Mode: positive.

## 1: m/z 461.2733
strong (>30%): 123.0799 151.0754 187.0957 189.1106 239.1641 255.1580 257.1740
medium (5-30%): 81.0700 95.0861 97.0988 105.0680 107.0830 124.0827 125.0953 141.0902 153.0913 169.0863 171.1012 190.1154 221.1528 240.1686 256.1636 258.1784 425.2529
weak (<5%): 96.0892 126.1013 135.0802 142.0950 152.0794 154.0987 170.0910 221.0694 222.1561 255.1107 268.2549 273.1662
Fragments: 257.1740 C14H25O4+, 255.1580 C14H23O4+, 123.0799 C8H11O+. Likely formula C23H40O9 ([M+H]+, ion C23H41O9+). Elutes at 310 s.

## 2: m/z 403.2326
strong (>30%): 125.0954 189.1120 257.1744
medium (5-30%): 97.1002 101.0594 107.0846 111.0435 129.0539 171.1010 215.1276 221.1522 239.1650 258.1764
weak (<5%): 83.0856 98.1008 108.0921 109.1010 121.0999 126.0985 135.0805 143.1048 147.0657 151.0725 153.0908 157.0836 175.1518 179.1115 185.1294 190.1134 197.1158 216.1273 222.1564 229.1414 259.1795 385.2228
Assigned ions: 257.1744 C14H25O4+, 215.1276 C11H19O4+, 189.1120 C9H17O4+, 125.0954 C8H13O+. Likely formula C20H34O8 ([M+H]+, ion C20H35O8+). Elutes at 317 s.
Chance of each structure for C20H34O8 [M+H]+: CC(C)(COC(=O)CCCCCCCC(=O)O)COC(=O)CCCCC(=O)O (in silico) 18% | something else 82%

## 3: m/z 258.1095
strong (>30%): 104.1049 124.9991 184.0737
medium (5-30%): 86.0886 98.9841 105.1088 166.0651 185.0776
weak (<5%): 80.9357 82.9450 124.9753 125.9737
Fragment formulas: 184.0737 C5H15NO4P+, 124.9991 C2H6O4P+, 98.9841 H4O4P+. Ion formula C8H21NO6P+; adduct and structure open. Elutes at 19 s.

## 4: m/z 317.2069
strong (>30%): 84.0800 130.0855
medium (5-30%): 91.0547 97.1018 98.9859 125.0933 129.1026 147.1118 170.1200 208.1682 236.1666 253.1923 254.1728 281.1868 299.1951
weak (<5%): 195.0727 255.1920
Peaks explained: 254.1728 C14H24NO3+, 130.0855 C6H12NO2+, 129.1026 C6H13N2O+, 84.0800 C5H10N+. Likely formula C15H28N2O5 ([M+H]+, ion C15H29N2O5+). Elutes at 158 s.
Chance of each structure for C15H28N2O5 [M+H]+: 9-[[(5S)-5-amino-5-carboxypentyl]amino]-9-oxononanoic acid, NC(CCCCNC(=O)CCCCCCCC(=O)O)C(=O)O 30% | 9-[[(1S)-5-amino-1-carboxypentyl]amino]-9-oxononanoic acid, NCCCCC(NC(=O)CCCCCCCC(=O)O)C(=O)O (in silico) 13% | something else 57%

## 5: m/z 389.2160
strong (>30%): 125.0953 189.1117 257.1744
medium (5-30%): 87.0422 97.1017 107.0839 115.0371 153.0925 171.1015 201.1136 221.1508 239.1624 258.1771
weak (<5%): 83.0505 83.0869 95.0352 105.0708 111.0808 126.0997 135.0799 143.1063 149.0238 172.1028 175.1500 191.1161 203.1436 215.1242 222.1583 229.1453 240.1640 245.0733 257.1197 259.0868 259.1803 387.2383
Peaks explained: 257.1744 C14H25O4+, 189.1117 C9H17O4+, 125.0953 C8H13O+. Likely formula C19H32O8 ([M+H]+, ion C19H33O8+). Elutes at 307 s.
Chance of each structure for C19H32O8 [M+H]+: CC(C)(COC(=O)CCCCCCCC(=O)O)COC(=O)CCCC(=O)O (in silico) 17% | something else 83%

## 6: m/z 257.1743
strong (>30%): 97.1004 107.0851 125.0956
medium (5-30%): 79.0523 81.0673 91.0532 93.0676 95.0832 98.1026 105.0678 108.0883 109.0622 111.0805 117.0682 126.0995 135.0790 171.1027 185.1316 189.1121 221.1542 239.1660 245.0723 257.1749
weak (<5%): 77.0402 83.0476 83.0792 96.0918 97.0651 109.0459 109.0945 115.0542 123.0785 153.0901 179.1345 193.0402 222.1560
Assigned ions: 125.0956 C8H13O+, 107.0851 C8H11+, 97.1004 C7H13+. Ion formula C14H25O4+; adduct and structure open. Elutes at 277 s.

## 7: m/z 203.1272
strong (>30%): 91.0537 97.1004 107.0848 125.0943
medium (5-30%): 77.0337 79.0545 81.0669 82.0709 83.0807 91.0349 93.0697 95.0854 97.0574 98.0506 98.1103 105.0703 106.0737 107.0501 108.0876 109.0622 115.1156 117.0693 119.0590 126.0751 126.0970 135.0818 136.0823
Main product ions: 107.0848 C8H11+, 97.1004 C7H13+. Ion formula C10H19O4+; adduct and structure open. Elutes at 259 s.

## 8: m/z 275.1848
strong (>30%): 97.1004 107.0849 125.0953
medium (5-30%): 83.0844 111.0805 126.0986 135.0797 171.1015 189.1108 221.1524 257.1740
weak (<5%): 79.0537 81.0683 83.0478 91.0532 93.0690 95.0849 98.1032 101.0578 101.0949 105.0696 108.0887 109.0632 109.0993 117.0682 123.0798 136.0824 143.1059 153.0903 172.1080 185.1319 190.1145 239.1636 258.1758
Assigned ions: 125.0953 C8H13O+, 97.1004 C7H13+. Likely formula C14H26O5 ([M+H]+, ion C14H27O5+). Class: Hydroxy acids and derivatives. Elutes at 277 s.
Chance of each structure for C14H26O5 [M+H]+: neopentyl glycol azelate, CC(C)(CO)COC(=O)CCCCCCCC(=O)O 30% | 9-(5-hydroxypentoxy)-9-oxononanoic acid, O=C(O)CCCCCCCC(=O)OCCCCCO 9% | something else 61%

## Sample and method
Source: Homo sapiens
Mass spectrometer: maXis
This injection: material: plasma
Title: S aureus infection biomarkers
Keywords: GNPS, Metabolomics, plasma, human
